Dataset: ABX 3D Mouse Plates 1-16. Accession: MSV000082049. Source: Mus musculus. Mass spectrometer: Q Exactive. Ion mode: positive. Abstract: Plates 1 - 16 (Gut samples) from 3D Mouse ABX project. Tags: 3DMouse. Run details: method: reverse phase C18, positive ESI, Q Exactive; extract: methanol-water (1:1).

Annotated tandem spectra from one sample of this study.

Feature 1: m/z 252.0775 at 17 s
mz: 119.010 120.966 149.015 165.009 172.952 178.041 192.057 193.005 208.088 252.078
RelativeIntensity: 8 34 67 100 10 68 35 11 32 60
assignment: [C5H4NaO2+ loss of C4H11N3S] - [C5H6N2NaS+ loss of C4H9NO2] [C5H6N2NaOS+ loss of C4H9NO] - [C6H9N3NaS+ loss of C3H6O2] [C7H11N3NaS+ loss of C2H4O2] [C6H6N2NaO2S+ loss of C3H9N] [C8H15N3NaS+ loss of CO2] [C9H15N3NaO2S+ (precursor)]
Assignment: Ion C9H15N3NaO2S+, likely [M+Na]+ of C9H15N3O2S; structure open. (p = 0.94).
Chance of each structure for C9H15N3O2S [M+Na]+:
0.30 Ergothioneine, C[N+](C)(C)C(Cc1cnc([S-])[nH]1)C(=O)O
0.70 none of these

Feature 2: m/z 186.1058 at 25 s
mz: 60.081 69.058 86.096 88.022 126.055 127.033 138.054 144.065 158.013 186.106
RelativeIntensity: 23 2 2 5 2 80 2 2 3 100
assignment: [C3H10N+ loss of C5H6N2S] - - [C3H6NS+ loss of C5H10N2] - [C5H7N2S+ loss of C3H9N] - - - [C8H16N3S+ (precursor)]
Assignment: Composition C8H16N3S+; not identified further. (p = 1.00).
Chance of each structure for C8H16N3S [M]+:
0.26 C[N+](C)(C)CCc1c[nH]c(=S)[nH]1
0.74 none of these

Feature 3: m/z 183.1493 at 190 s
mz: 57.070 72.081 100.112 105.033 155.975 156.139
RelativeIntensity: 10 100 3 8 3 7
assignment: [C4H9+ loss of C6H10N2O] [C4H10N+ loss of C6H9NO] - - - [C9H18NO+ loss of HCN]
Assignment: Ion C10H19N2O+, likely [M+H]+ of C10H18N2O; structure open. (p = 0.95)

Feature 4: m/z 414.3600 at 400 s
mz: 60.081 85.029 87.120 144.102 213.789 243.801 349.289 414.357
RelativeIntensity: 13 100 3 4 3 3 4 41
assignment: [C3H10N+] [C4H5O2+] - - - - - [C24H48NO4+ (precursor)]
Assignment: Composition C24H48NO4+; not identified further. Class: Fatty Acyls. (p = 1.00)

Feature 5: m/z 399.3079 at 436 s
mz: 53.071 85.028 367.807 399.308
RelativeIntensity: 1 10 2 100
assignment: - [C4H5O2+] - [C21H44NaO5+ (precursor)]
Assignment: Ion C21H44NaO5+, likely [M+Na]+ of C21H44O5; structure open. Class: Organooxygen compounds. Another ion of the same compound would help confirm this. (p = 0.91)

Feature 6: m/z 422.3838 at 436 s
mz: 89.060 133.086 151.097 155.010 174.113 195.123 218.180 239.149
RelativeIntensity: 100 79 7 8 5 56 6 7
assignment: - - [C6H15O4+] - [C8H16NO3+] [C8H19O5+] - -
Assignment: Ion C23H52NO5+, likely [M+NH4]+ of C23H48O5; structure open. (p = 0.91).
Chance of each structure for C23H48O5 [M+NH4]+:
0.48 2-[2-[2-(2-pentadecoxyethoxy)ethoxy]ethoxy]ethanol, CCCCCCCCCCCCCCCOCCOCCOCCOCCO
0.52 none of these
